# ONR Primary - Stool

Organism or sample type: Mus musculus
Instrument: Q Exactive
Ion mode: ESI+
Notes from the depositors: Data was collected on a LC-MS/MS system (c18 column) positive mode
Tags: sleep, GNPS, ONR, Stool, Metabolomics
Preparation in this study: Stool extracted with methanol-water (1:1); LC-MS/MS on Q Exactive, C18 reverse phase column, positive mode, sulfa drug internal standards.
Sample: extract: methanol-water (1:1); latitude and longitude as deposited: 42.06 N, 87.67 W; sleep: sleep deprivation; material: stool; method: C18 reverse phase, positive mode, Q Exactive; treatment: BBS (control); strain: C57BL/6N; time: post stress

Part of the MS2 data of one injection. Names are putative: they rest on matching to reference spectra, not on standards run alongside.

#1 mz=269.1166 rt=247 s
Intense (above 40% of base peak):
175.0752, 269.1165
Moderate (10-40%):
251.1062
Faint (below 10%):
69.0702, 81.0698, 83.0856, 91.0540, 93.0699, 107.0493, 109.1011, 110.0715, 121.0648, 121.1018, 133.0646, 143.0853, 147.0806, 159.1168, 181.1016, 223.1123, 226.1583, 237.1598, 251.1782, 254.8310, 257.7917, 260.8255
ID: Ion formula C17H17O3+; adduct and structure open. Estimated probability 1.00.
Annotated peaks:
81.0698 = C6H9+ (C11H8O3 lost)
93.0699 = C7H9+ (C10H8O3 lost)
121.0648 = C8H9O+ (C9H8O2 lost)
175.0752 = C11H11O2+ (C6H6O lost)
251.1062 = C17H15O2+ (H2O lost)
269.1165 = C17H17O3+ (precursor)

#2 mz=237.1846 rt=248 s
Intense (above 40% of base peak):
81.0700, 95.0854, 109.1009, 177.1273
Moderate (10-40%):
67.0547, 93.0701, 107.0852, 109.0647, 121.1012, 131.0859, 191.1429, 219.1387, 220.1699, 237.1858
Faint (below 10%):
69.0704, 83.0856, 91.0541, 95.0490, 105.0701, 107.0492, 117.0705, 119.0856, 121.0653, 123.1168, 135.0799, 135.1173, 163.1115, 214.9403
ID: Ion C15H25O2+, likely [M+H]+ of C15H24O2; structure open. Estimated probability 0.71.
Annotated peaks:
67.0547 = C5H7+ (C10H18O2 lost)
69.0704 = C5H9+ (C10H16O2 lost)
81.0700 = C6H9+ (C9H16O2 lost)
83.0856 = C6H11+ (C9H14O2 lost)
91.0541 = C7H7+ (C8H18O2 lost)
93.0701 = C7H9+ (C8H16O2 lost)
95.0490 = C6H7O+ (C9H18O lost)
95.0854 = C7H11+ (C8H14O2 lost)
105.0701 = C8H9+ (C7H16O2 lost)
107.0492 = C7H7O+ (C8H18O lost)
107.0852 = C8H11+ (C7H14O2 lost)
109.0647 = C7H9O+ (C8H16O lost)
109.1009 = C8H13+ (C7H12O2 lost)
117.0705 = C9H9+ (C6H16O2 lost)
119.0856 = C9H11+ (C6H14O2 lost)
121.0653 = C8H9O+ (C7H16O lost)
121.1012 = C9H13+ (C6H12O2 lost)
123.1168 = C9H15+ (C6H10O2 lost)
135.0799 = C9H11O+ (C6H14O lost)
135.1173 = C10H15+ (C5H10O2 lost)
163.1115 = C11H15O+ (C4H10O lost)
177.1273 = C12H17O+ (C3H8O lost)
191.1429 = C13H19O+ (C2H6O lost)
237.1858 = C15H25O2+ (precursor)

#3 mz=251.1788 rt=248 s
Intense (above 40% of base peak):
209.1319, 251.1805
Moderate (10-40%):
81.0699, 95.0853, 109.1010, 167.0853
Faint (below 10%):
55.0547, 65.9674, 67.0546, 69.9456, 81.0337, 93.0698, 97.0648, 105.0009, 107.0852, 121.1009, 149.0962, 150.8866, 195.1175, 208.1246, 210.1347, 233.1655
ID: Ion formula C19H23+; adduct and structure open. Estimated probability 0.99.
Annotated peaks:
55.0547 = C4H7+ (C15H16 lost)
67.0546 = C5H7+ (C14H16 lost)
81.0699 = C6H9+ (C13H14 lost)
93.0698 = C7H9+ (C12H14 lost)
95.0853 = C7H11+ (C12H12 lost)
107.0852 = C8H11+ (C11H12 lost)
109.1010 = C8H13+ (C11H10 lost)
121.1009 = C9H13+ (C10H10 lost)
167.0853 = C13H11+ (C6H12 lost)
195.1175 = C15H15+ (C4H8 lost)
209.1319 = C16H17+ (C3H6 lost)
251.1805 = C19H23+ (precursor)

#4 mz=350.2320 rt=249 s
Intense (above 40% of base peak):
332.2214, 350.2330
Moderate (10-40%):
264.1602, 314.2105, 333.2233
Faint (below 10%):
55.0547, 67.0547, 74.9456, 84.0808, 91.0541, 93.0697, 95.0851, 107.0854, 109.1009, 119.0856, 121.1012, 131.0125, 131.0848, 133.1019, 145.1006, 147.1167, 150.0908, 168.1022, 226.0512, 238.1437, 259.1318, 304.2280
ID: Ion formula C20H32NO4+; adduct and structure open. Estimated probability 1.00.
Annotated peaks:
93.0697 = C7H9+
109.1009 = C8H13+
119.0856 = C9H11+
147.1167 = C11H15+
150.0908 = C9H12NO+
168.1022 = C9H14NO2+ (C11H18O2 lost)
264.1602 = C15H22NO3+ (C5H10O lost)
314.2105 = C20H28NO2+ (2 H2O lost)
332.2214 = C20H30NO3+ (H2O lost)
350.2330 = C20H32NO4+ (precursor)

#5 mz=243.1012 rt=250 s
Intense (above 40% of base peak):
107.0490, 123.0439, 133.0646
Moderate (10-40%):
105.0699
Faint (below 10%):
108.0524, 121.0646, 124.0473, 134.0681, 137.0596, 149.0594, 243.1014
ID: Putatively Equol (C15H14O3, [M+H]+): Oc1ccc(C2COc3cc(O)ccc3C2)cc1. Class: Isoflavonoids.
Annotated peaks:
105.0699 = C8H9+ (C7H6O3 lost)
107.0490 = C7H7O+ hydroxybenzyl
121.0646 = C8H9O+ (C7H6O2 lost)
123.0439 = C7H7O2+ (C8H8O lost)
133.0646 = C9H9O+ (C6H6O2 lost)
137.0596 = C8H9O2+ (C7H6O lost)
149.0594 = C9H9O2+ (*C1COc2cc(O)ccc2C1)
243.1014 = C15H15O3+ (precursor)

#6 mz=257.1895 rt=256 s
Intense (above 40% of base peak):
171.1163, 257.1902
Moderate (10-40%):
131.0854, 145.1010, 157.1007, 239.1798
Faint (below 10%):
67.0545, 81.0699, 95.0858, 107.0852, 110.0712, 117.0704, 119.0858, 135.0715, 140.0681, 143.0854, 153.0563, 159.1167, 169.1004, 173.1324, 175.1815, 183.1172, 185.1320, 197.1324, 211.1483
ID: Ion formula C18H25O+; adduct and structure open. Estimated probability 0.99.
Annotated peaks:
67.0545 = C5H7+ (C13H18O lost)
81.0699 = C6H9+ (C12H16O lost)
95.0858 = C7H11+ (C11H14O lost)
107.0852 = C8H11+ (C10H14O lost)
117.0704 = C9H9+ (C9H16O lost)
119.0858 = C9H11+ (C9H14O lost)
131.0854 = C10H11+ (C8H14O lost)
143.0854 = C11H11+ (C7H14O lost)
145.1010 = C11H13+ (C7H12O lost)
157.1007 = C12H13+ (C6H12O lost)
159.1167 = C12H15+ (C6H10O lost)
169.1004 = C13H13+ (C5H12O lost)
171.1163 = C13H15+ (C5H10O lost)
173.1324 = C13H17+ (C5H8O lost)
183.1172 = C14H15+ (C4H10O lost)
185.1320 = C14H17+ (C4H8O lost)
197.1324 = C15H17+ (C3H8O lost)
211.1483 = C16H19+ (C2H6O lost)
239.1798 = C18H23+ (H2O lost)
257.1902 = C18H25O+ (precursor)

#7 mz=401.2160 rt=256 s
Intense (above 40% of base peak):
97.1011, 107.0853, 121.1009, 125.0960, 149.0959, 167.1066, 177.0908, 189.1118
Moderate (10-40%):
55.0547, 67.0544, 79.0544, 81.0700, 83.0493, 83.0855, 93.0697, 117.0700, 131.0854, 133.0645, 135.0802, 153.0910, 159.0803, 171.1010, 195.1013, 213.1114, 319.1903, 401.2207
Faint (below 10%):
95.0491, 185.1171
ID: Ion C20H33O8+, likely [M+H]+ of C20H32O8; structure open. Estimated probability 0.92.
Annotated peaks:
55.0547 = C4H7+
67.0544 = C5H7+
79.0544 = C6H7+
81.0700 = C6H9+
83.0493 = C5H7O+
83.0855 = C6H11+
93.0697 = C7H9+
95.0491 = C6H7O+
97.1011 = C7H13+
107.0853 = C8H11+
117.0700 = C9H9+
121.1009 = C9H13+
125.0960 = C8H13O+
131.0854 = C10H11+
133.0645 = C9H9O+
135.0802 = C9H11O+
149.0959 = C10H13O+
153.0910 = C9H13O2+
159.0803 = C11H11O+
167.1066 = C10H15O2+
171.1010 = C9H15O3+
177.0908 = C11H13O2+
185.1171 = C10H17O3+
189.1118 = C9H17O4+
195.1013 = C11H15O3+
213.1114 = C11H17O4+ (C9H16O4 lost)
319.1903 = C19H27O4+ (CH6O4 lost)
401.2207 = C20H33O8+ (precursor)

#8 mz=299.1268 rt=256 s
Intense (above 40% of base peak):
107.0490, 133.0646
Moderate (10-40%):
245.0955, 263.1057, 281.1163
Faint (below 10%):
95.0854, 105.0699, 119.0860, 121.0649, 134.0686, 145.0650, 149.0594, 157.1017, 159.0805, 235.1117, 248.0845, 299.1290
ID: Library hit: Enterolactone; C18H18O4; [M+H]+; O=C1OCC(Cc2cccc(O)c2)C1Cc1cccc(O)c1. A positional isomer or stereoisomer could give the same spectrum. Compound class: Furanoid lignans.
Annotated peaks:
105.0699 = C8H9+ (C10H10O4 lost)
107.0490 = C7H7O+ (*Cc1cccc(O)c1)
121.0649 = C8H9O+ (C10H10O3 lost)
133.0646 = C9H9O+ (C9H10O3 lost)
145.0650 = C10H9O+ (C8H10O3 lost)
149.0594 = C9H9O2+ (C9H10O2 lost)
159.0805 = C11H11O+ (C7H8O3 lost)
235.1117 = C17H15O+ (CH2O2 + H2O lost)
245.0955 = C18H13O+ (3 H2O lost)
263.1057 = C18H15O2+ (2 H2O lost)
281.1163 = C18H17O3+ (H2O lost)
299.1290 = C18H19O4+ (precursor)

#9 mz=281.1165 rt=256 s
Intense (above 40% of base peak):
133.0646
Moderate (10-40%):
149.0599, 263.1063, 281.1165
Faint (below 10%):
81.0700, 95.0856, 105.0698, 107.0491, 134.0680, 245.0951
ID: Ion formula C18H17O3+; adduct and structure open. Estimated probability 0.98.
Annotated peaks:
105.0698 = C8H9+ (C10H8O3 lost)
107.0491 = C7H7O+ (C11H10O2 lost)
133.0646 = C9H9O+ (C9H8O2 lost)
149.0599 = C9H9O2+ (C9H8O lost)
245.0951 = C18H13O+ (2 H2O lost)
263.1063 = C18H15O2+ (H2O lost)
281.1165 = C18H17O3+ (precursor)

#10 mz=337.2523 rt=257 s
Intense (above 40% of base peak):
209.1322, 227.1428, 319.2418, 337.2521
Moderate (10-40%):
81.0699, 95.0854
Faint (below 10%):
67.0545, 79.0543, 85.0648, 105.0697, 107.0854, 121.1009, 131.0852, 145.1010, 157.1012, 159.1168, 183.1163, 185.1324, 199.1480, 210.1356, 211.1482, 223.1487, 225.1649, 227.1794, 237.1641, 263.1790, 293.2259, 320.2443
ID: Tentative composition C24H33O+. Estimated probability 0.84.
Annotated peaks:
67.0545 = C5H7+
79.0543 = C6H7+
81.0699 = C6H9+
85.0648 = C5H9O+
95.0854 = C7H11+
105.0697 = C8H9+
107.0854 = C8H11+
121.1009 = C9H13+
131.0852 = C10H11+
145.1010 = C11H13+ (C13H20O lost)
157.1012 = C12H13+ (C12H20O lost)
159.1168 = C12H15+ (C12H18O lost)
183.1163 = C14H15+ (C10H18O lost)
185.1324 = C14H17+ (C10H16O lost)
199.1480 = C15H19+ (C9H14O lost)
209.1322 = C16H17+ (C8H16O lost)
211.1482 = C16H19+ (C8H14O lost)
223.1487 = C17H19+ (C7H14O lost)
227.1428 = C16H19O+ (C8H14 lost)
227.1794 = C17H23+ (C7H10O lost)
237.1641 = C18H21+ (C6H12O lost)
263.1790 = C20H23+ (C4H10O lost)
293.2259 = C22H29+ (C2H4O lost)
319.2418 = C24H31+ (H2O lost)
337.2521 = C24H33O+ (precursor)

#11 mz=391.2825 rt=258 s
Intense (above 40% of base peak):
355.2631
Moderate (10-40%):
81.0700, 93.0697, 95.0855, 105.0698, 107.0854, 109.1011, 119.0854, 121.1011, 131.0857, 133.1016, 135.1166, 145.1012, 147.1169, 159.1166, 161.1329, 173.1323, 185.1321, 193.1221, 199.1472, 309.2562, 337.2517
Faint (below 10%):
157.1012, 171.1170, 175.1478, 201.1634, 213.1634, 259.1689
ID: Ion formula C24H39O4+; adduct and structure open. Class: Steroids and steroid derivatives. Estimated probability 1.00.
Annotated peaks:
81.0700 = C6H9+
93.0697 = C7H9+
95.0855 = C7H11+
105.0698 = C8H9+
107.0854 = C8H11+
109.1011 = C8H13+
119.0854 = C9H11+
121.1011 = C9H13+
131.0857 = C10H11+
133.1016 = C10H13+
135.1166 = C10H15+
145.1012 = C11H13+
147.1169 = C11H15+
157.1012 = C12H13+
159.1166 = C12H15+
161.1329 = C12H17+
171.1170 = C13H15+
173.1323 = C13H17+
175.1478 = C13H19+
185.1321 = C14H17+
193.1221 = C12H17O2+ (C12H22O2 lost)
199.1472 = C15H19+ (C9H20O4 lost)
201.1634 = C15H21+ (C9H18O4 lost)
213.1634 = C16H21+ (C8H18O4 lost)
259.1689 = C17H23O2+ (C7H16O2 lost)
309.2562 = C23H33+ (CH6O4 lost)
337.2517 = C24H33O+ (3 H2O lost)
355.2631 = C24H35O2+ (2 H2O lost)

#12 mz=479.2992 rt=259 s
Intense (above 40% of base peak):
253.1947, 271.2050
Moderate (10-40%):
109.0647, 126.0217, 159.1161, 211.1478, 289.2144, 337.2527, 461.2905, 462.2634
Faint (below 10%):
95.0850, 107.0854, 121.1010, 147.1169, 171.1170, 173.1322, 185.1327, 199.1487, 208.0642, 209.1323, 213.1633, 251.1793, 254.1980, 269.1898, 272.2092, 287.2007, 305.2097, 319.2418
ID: Ion C27H43O7+, likely [M+H]+ of C27H42O7; structure open. Class: Steroids and steroid derivatives. Estimated probability 0.92.
Annotated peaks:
107.0854 = C8H11+
109.0647 = C7H9O+
121.1010 = C9H13+
147.1169 = C11H15+
159.1161 = C12H15+
171.1170 = C13H15+
185.1327 = C14H17+
209.1323 = C16H17+
211.1478 = C16H19+
251.1793 = C19H23+
253.1947 = C19H25+
269.1898 = C19H25O+
271.2050 = C19H27O+
287.2007 = C19H27O2+ (C8H16O5 lost)
305.2097 = C19H29O3+ (C8H14O4 lost)
319.2418 = C24H31+ (C3H12O7 lost)
337.2527 = C24H33O+ (C3H10O6 lost)
461.2905 = C27H41O6+ (H2O lost)

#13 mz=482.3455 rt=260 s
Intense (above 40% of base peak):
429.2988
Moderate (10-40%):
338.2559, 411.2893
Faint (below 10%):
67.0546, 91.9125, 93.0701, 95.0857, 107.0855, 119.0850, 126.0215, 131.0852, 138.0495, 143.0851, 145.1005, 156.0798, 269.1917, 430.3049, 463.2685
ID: Ion C27H48NO6+, likely [M+NH4]+ of C27H44O6; structure open. Class: Steroids and steroid derivatives. Estimated probability 0.92.
Chance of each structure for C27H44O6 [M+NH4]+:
Ecdysone, CC(C(O)CCC(C)(C)O)C1CCC2(O)C3=CC(=O)C4CC(O)C(O)CC4(C)C3CCC12C: 0.13
CC(=CCCC(C)C1CCC2C3C(O)C(O)C4CC(O)CCC4(C)C3CC(O)C12C)C(=O)O: 0.04
CC(CCCC(C)C1CCC2C3C(CCC12C)C1(C)CCC(O)(O)CC1=CC3(O)O)C(=O)O: 0.03
something else: 0.80
Annotated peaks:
67.0546 = C5H7+
93.0701 = C7H9+
95.0857 = C7H11+
107.0855 = C8H11+
119.0850 = C9H11+
131.0852 = C10H11+
143.0851 = C11H11+
145.1005 = C11H13+
156.0798 = C11H10N+
411.2893 = C27H39O3+ (H9NO3 lost)
429.2988 = C27H41O4+ (2 H2O + NH3 lost)

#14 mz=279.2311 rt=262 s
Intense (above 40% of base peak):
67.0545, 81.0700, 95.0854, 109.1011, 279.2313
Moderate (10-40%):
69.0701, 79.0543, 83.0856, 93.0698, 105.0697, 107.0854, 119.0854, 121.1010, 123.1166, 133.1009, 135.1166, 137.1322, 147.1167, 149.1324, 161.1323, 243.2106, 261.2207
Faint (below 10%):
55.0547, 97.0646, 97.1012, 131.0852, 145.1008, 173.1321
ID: Ion formula C18H31O2+; adduct and structure open. Class: Fatty Acyls. Estimated probability 1.00.
Annotated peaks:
55.0547 = C4H7+
67.0545 = C5H7+
69.0701 = C5H9+
79.0543 = C6H7+
81.0700 = C6H9+ (C12H22O2 lost)
83.0856 = C6H11+ (C12H20O2 lost)
93.0698 = C7H9+ (C11H22O2 lost)
95.0854 = C7H11+ (C11H20O2 lost)
97.0646 = C6H9O+ (C12H22O lost)
97.1012 = C7H13+ (C11H18O2 lost)
105.0697 = C8H9+ (C10H22O2 lost)
107.0854 = C8H11+ (C10H20O2 lost)
109.1011 = C8H13+ (C10H18O2 lost)
119.0854 = C9H11+ (C9H20O2 lost)
121.1010 = C9H13+ (C9H18O2 lost)
123.1166 = C9H15+ (C9H16O2 lost)
131.0852 = C10H11+ (C8H20O2 lost)
133.1009 = C10H13+ (C8H18O2 lost)
135.1166 = C10H15+ (C8H16O2 lost)
137.1322 = C10H17+ (C8H14O2 lost)
145.1008 = C11H13+ (C7H18O2 lost)
147.1167 = C11H15+ (C7H16O2 lost)
149.1324 = C11H17+ (C7H14O2 lost)
161.1323 = C12H17+ (C6H14O2 lost)
243.2106 = C18H27+ (2 H2O lost)
261.2207 = C18H29O+ (H2O lost)
279.2313 = C18H31O2+ (precursor)

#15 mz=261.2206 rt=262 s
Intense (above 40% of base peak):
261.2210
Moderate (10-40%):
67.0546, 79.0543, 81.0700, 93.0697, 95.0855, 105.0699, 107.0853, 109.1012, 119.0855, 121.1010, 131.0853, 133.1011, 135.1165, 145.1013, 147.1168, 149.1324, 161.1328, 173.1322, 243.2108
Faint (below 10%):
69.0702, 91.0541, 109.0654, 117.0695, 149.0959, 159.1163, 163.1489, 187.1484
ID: Ion formula C18H29O+; adduct and structure open. Class: Fatty Acyls. Estimated probability 1.00.
Annotated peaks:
67.0546 = C5H7+ (C13H22O lost)
69.0702 = C5H9+ (C13H20O lost)
79.0543 = C6H7+ (C12H22O lost)
81.0700 = C6H9+ (C12H20O lost)
91.0541 = C7H7+ (C11H22O lost)
93.0697 = C7H9+ (C11H20O lost)
95.0855 = C7H11+ (C11H18O lost)
105.0699 = C8H9+ (C10H20O lost)
107.0853 = C8H11+ (C10H18O lost)
109.0654 = C7H9O+ (C11H20 lost)
109.1012 = C8H13+ (C10H16O lost)
117.0695 = C9H9+ (C9H20O lost)
119.0855 = C9H11+ (C9H18O lost)
121.1010 = C9H13+ (C9H16O lost)
131.0853 = C10H11+ (C8H18O lost)
133.1011 = C10H13+ (C8H16O lost)
135.1165 = C10H15+ (C8H14O lost)
145.1013 = C11H13+ (C7H16O lost)
147.1168 = C11H15+ (C7H14O lost)
149.0959 = C10H13O+ (C8H16 lost)
149.1324 = C11H17+ (C7H12O lost)
159.1163 = C12H15+ (C6H14O lost)
161.1328 = C12H17+ (C6H12O lost)
163.1489 = C12H19+ (C6H10O lost)
173.1322 = C13H17+ (C5H12O lost)
187.1484 = C14H19+ (C4H10O lost)
243.2108 = C18H27+ (H2O lost)
261.2210 = C18H29O+ (precursor)

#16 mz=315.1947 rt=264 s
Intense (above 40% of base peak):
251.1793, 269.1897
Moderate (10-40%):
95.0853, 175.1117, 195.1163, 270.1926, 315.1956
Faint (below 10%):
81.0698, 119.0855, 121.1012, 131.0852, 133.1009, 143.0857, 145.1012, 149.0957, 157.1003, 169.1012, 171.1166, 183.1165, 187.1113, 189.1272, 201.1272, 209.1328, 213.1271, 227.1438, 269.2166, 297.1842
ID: Ion formula C20H27O3+; adduct and structure open. Class: Prenol lipids. Estimated probability 1.00.
Annotated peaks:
81.0698 = C6H9+
95.0853 = C7H11+
119.0855 = C9H11+ (C11H16O3 lost)
145.1012 = C11H13+ (C9H14O3 lost)
169.1012 = C13H13+ (C7H14O3 lost)
175.1117 = C12H15O+ (C8H12O2 lost)
189.1272 = C13H17O+ (C7H10O2 lost)
195.1163 = C15H15+ (C5H12O3 lost)
213.1271 = C15H17O+ (C5H10O2 lost)
227.1438 = C16H19O+ (C4H8O2 lost)
251.1793 = C19H23+ (CH2O2 + H2O lost)
269.1897 = C19H25O+ (CH2O2 lost)
297.1842 = C20H25O2+ (H2O lost)
315.1956 = C20H27O3+ (precursor)

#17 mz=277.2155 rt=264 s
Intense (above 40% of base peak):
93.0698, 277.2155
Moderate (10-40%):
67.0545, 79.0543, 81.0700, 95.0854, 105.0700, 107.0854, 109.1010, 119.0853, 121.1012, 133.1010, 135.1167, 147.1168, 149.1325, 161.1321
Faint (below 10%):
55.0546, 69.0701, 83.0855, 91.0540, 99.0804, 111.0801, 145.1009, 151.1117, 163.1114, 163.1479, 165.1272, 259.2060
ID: Ion formula C18H29O2+; adduct and structure open. Estimated probability 1.00.
Annotated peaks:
55.0546 = C4H7+
67.0545 = C5H7+
69.0701 = C5H9+
79.0543 = C6H7+ (C12H22O2 lost)
81.0700 = C6H9+ (C12H20O2 lost)
83.0855 = C6H11+ (C12H18O2 lost)
91.0540 = C7H7+ (C11H22O2 lost)
93.0698 = C7H9+ (C11H20O2 lost)
95.0854 = C7H11+ (C11H18O2 lost)
99.0804 = C6H11O+ (C12H18O lost)
105.0700 = C8H9+ (C10H20O2 lost)
107.0854 = C8H11+ (C10H18O2 lost)
109.1010 = C8H13+ (C10H16O2 lost)
111.0801 = C7H11O+ (C11H18O lost)
119.0853 = C9H11+ (C9H18O2 lost)
121.1012 = C9H13+ (C9H16O2 lost)
133.1010 = C10H13+ (C8H16O2 lost)
135.1167 = C10H15+ (C8H14O2 lost)
145.1009 = C11H13+ (C7H16O2 lost)
147.1168 = C11H15+ (C7H14O2 lost)
149.1325 = C11H17+ (C7H12O2 lost)
151.1117 = C10H15O+ (C8H14O lost)
161.1321 = C12H17+ (C6H12O2 lost)
163.1114 = C11H15O+ (C7H14O lost)
163.1479 = C12H19+ (C6H10O2 lost)
165.1272 = C11H17O+ (C7H12O lost)
259.2060 = C18H27O+ (H2O lost)
277.2155 = C18H29O2+ (precursor)

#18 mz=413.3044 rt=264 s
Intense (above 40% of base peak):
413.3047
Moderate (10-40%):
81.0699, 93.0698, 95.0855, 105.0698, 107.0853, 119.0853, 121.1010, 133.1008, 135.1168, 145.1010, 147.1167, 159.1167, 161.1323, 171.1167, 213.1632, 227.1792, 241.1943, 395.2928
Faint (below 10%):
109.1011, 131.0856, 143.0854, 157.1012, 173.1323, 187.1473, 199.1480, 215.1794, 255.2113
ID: Ion formula C27H41O3+; adduct and structure open. Class: Steroids and steroid derivatives. Estimated probability 1.00.
Annotated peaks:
81.0699 = C6H9+
93.0698 = C7H9+
95.0855 = C7H11+
105.0698 = C8H9+
107.0853 = C8H11+
109.1011 = C8H13+
119.0853 = C9H11+
121.1010 = C9H13+
131.0856 = C10H11+
133.1008 = C10H13+
135.1168 = C10H15+
143.0854 = C11H11+
145.1010 = C11H13+
147.1167 = C11H15+
157.1012 = C12H13+
159.1167 = C12H15+
161.1323 = C12H17+
171.1167 = C13H15+
173.1323 = C13H17+
187.1473 = C14H19+
199.1480 = C15H19+
213.1632 = C16H21+
215.1794 = C16H23+ (C11H18O3 lost)
227.1792 = C17H23+ (C10H18O3 lost)
241.1943 = C18H25+ (C9H16O3 lost)
255.2113 = C19H27+ (C8H14O3 lost)
395.2928 = C27H39O2+ (H2O lost)
413.3047 = C27H41O3+ (precursor)

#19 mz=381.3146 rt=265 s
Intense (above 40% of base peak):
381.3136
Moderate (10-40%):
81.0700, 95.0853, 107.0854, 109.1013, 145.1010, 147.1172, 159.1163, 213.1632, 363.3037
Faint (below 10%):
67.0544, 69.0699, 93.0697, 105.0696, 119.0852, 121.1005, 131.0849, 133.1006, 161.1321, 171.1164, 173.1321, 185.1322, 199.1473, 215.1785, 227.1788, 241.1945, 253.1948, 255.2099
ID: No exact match. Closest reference: 24-oxocholesterol (LMST01010133), CC(C)C(=O)CCC(C)C1CCC2C3CC=C4CC(O)CCC4(C)C3CCC12C ([M+H-H2O]+ 383.3308), shifted by -2.0157 (-H2). That gives C27H41O+. The scaffold is a hypothesis.
Annotated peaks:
67.0544 = C5H7+
69.0699 = C5H9+
81.0700 = C6H9+
93.0697 = C7H9+
95.0853 = C7H11+
105.0696 = C8H9+
107.0854 = C8H11+
109.1013 = C8H13+
119.0852 = C9H11+
121.1005 = C9H13+
131.0849 = C10H11+
133.1006 = C10H13+
145.1010 = C11H13+
147.1172 = C11H15+
159.1163 = C12H15+
161.1321 = C12H17+
171.1164 = C13H15+
173.1321 = C13H17+
185.1322 = C14H17+ (C13H24O lost)
199.1473 = C15H19+ (C12H22O lost)
213.1632 = C16H21+ (C11H20O lost)
215.1785 = C16H23+ (C11H18O lost)
227.1788 = C17H23+ (C10H18O lost)
241.1945 = C18H25+ (C9H16O lost)
253.1948 = C19H25+ (C8H16O lost)
255.2099 = C19H27+ (C8H14O lost)
363.3037 = C27H39+ (H2O lost)
381.3136 = C27H41O+ (precursor)

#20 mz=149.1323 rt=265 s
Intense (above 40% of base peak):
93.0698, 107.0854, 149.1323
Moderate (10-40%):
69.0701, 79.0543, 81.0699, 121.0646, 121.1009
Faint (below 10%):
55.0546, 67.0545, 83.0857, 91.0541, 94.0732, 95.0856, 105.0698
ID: Ion formula C11H17+; adduct and structure open. Estimated probability 1.00.
Annotated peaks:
55.0546 = C4H7+ (C7H10 lost)
67.0545 = C5H7+ (C6H10 lost)
69.0701 = C5H9+ (C6H8 lost)
79.0543 = C6H7+ (C5H10 lost)
81.0699 = C6H9+ (C5H8 lost)
91.0541 = C7H7+ (C4H10 lost)
93.0698 = C7H9+ (C4H8 lost)
95.0856 = C7H11+ (C4H6 lost)
105.0698 = C8H9+ (C3H8 lost)
107.0854 = C8H11+ (C3H6 lost)
121.1009 = C9H13+ (C2H4 lost)
149.1323 = C11H17+ (precursor)

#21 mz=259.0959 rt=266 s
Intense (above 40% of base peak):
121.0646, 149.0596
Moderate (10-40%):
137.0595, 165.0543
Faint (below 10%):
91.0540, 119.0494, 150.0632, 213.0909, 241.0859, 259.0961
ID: Ion formula C15H15O4+; adduct and structure open. Class: Stilbenes. Estimated probability 1.00.
Annotated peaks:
119.0494 = C8H7O+ (C7H8O3 lost)
121.0646 = C8H9O+ (C7H6O3 lost)
137.0595 = C8H9O2+ (C7H6O2 lost)
149.0596 = C9H9O2+ (C6H6O2 lost)
165.0543 = C9H9O3+ (C6H6O lost)
213.0909 = C14H13O2+ (CH2O2 lost)
259.0961 = C15H15O4+ (precursor)

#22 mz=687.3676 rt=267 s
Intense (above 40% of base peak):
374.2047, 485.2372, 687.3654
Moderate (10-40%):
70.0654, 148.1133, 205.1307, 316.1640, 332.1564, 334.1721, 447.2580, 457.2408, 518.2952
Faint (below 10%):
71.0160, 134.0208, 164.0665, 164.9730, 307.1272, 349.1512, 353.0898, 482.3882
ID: No confident match or formula.
